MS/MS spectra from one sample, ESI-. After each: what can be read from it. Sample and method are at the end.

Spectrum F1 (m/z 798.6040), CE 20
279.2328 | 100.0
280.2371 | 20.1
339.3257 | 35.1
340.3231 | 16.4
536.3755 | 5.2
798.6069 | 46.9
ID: Lipid: PE 18:2_22:0 (C45H86NO8P, [M-H]-). tR 332 s.
Peak formulas, by exact mass: 279.2328: C18H31O2-; 339.3257: C22H43O2-; 340.3231: C21H42NO2-; 798.6069: C45H85NO8P- precursor

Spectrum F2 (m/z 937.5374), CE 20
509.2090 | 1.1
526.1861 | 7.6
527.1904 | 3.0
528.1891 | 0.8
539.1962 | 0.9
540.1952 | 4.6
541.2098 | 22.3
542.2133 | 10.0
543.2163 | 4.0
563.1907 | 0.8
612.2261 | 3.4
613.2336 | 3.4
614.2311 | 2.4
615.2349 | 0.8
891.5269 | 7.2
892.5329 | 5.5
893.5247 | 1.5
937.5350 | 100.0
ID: No confident match or formula. tR 312 s.

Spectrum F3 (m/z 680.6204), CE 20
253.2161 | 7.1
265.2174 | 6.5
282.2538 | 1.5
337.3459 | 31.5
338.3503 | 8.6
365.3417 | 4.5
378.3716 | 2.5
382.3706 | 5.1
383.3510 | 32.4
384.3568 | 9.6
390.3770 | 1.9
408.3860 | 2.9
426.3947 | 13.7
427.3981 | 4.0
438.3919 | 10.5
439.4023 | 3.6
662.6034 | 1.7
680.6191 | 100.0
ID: C42H82NO5-; most likely C42H83NO5 as [M-H]-. No structure assigned. tR 345 s.
Peak formulas, by exact mass: 253.2161: C16H29O2-; 265.2174: C17H29O2-; 337.3459: C23H45O-; 365.3417: C24H45O2-; 378.3716: C25H48NO-; 382.3706: C24H48NO2-; 383.3510: C24H47O3-; 408.3860: C26H50NO2-; 426.3947: C26H52NO3-; 680.6191: C42H82NO5- precursor

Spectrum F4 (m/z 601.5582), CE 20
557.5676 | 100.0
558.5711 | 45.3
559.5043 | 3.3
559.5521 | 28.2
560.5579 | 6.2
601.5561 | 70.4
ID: C40H73O3-; most likely C40H74O3 as [M-H]-. No structure assigned. tR 456 s.
Structure candidates for C40H74O3 [M-H]-, most likely first: 3-[(E)-hexatriacont-1-enyl]oxolane-2,5-dione, CCCCCCCCCCCCCCCCCCCCCCCCCCCCCCCCCCC=CC1CC(=O)OC1=O, p=0.08; CCCCCCCCCCCCCCCCCCCCCCCCCCCCCCCCCCCc1cc(O)cc(=O)o1 (in silico), p=0.04; not listed, p=0.88
Peak formulas, by exact mass: 557.5676: C39H73O- loss of CO2; 601.5561: C40H73O3- precursor

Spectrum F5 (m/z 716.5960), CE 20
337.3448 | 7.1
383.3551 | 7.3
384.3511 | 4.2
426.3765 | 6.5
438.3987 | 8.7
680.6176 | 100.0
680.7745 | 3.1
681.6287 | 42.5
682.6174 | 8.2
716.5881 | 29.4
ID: C42H83ClNO5-; most likely C42H83NO5 as [M+Cl]-. No structure assigned. tR 344 s.
Peak formulas, by exact mass: 680.6176: C42H82NO5- loss of HCl; 716.5881: C42H83ClNO5- precursor

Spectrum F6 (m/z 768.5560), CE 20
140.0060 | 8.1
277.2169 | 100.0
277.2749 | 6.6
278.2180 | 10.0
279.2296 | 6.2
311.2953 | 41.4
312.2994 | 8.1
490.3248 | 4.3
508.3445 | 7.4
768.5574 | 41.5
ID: C43H79NO8P-; most likely C43H80NO8P as [M-H]-. No structure assigned. Likely class: Glycerophospholipids. tR 288 s.
Peak formulas, by exact mass: 277.2169: C18H29O2-; 311.2953: C20H39O2-; 768.5574: C43H79NO8P- precursor

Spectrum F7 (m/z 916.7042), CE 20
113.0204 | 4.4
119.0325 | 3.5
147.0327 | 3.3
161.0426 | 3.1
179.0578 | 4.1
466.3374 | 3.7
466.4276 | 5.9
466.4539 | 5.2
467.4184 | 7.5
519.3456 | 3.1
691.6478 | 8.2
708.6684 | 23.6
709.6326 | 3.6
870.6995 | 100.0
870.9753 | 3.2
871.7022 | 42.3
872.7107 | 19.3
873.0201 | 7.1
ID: The ion is C51H98NO12-. Likely class: Sphingolipids. tR 350 s.
Peak formulas, by exact mass: 466.4276: C29H56NO3-; 708.6684: C48H86NO2-; 870.6995: C50H96NO10- loss of CH2O2

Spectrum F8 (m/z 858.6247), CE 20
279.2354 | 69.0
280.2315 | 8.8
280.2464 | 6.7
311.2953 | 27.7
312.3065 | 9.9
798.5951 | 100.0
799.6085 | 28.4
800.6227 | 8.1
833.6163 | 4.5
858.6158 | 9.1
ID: PC 18:2_20:0, C46H88NO8P, [M+HCOO]-; phosphatidylcholine by its class-specific fragments. Double-bond positions are not determined. tR 300 s.
Peak formulas, by exact mass: 311.2953: C20H39O2-; 799.6085: C45H86NO8P-•; 858.6158: C47H89NO10P- precursor

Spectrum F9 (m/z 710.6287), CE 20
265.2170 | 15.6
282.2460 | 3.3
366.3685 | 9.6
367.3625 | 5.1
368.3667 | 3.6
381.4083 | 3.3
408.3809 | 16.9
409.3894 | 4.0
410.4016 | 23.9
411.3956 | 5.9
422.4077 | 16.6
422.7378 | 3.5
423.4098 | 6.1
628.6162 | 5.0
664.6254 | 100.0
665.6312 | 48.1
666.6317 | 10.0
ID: The ion is C43H84NO6-. tR 359 s.
Peak formulas, by exact mass: 265.2170: C17H29O2-; 410.4016: C26H52NO2-; 664.6254: C42H82NO4- loss of CH2O2

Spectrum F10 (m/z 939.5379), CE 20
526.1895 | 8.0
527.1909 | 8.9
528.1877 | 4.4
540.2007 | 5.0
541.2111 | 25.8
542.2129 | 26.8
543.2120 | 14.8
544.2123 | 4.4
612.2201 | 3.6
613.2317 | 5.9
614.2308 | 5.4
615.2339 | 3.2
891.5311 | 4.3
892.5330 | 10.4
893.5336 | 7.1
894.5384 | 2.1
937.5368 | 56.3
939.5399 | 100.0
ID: Not annotated. tR 320 s.

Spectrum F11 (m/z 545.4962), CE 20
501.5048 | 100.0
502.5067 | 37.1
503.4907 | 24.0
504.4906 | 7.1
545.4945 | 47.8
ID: C36H65O3-; most likely C36H66O3 as [M-H]-. No structure assigned. Likely class: Pyrans. tR 398 s.
Structure candidates for C36H66O3 [M-H]-, most likely first: CCCCCCCCCCCCCCCCCCCCCCCCCCCCCCCc1cc(O)cc(=O)o1 (in silico), p=0.12; not listed, p=0.88
Peak formulas, by exact mass: 501.5048: C35H65O- loss of CO2; 545.4945: C36H65O3- precursor

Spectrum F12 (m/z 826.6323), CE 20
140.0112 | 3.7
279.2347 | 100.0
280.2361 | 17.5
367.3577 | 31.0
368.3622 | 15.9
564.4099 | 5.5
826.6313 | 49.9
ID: [M-H]- of PE 18:2_24:0, C47H90NO8P (rule-based lipid annotation). Chain lengths come from the fragments; sn-positions and double-bond positions are open. tR 363 s.
Peak formulas, by exact mass: 367.3577: C24H47O2-; 826.6313: C47H89NO8P- precursor

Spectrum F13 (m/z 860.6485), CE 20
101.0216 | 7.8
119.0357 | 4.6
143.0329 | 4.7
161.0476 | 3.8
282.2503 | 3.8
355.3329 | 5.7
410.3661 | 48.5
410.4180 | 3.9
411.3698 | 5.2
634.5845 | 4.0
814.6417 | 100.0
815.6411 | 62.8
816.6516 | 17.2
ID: [M+HCOO]- of HexCer 40:1;O4, C46H89NO10; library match, given at the level the spectrum supports. tR 292 s.
Peak formulas, by exact mass: 119.0357: C4H7O4-; 410.3661: C25H48NO3-; 814.6417: C46H88NO10- loss of CH2O2; 816.6516: C46H90NO10- loss of CO2

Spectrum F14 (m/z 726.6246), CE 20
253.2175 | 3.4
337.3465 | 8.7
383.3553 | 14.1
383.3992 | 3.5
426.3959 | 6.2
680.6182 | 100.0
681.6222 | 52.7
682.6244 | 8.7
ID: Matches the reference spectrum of Cer 42:1;O4: C42H83NO5, ion [M+HCOO]-. tR 345 s.
Peak formulas, by exact mass: 253.2175: C16H29O2-; 337.3465: C23H45O-; 426.3959: C26H52NO3-; 680.6182: C42H82NO5- loss of CH2O2

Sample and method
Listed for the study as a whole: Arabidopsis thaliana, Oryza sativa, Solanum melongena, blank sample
Acquired on: Waters XEVO-G2QTOF
Study: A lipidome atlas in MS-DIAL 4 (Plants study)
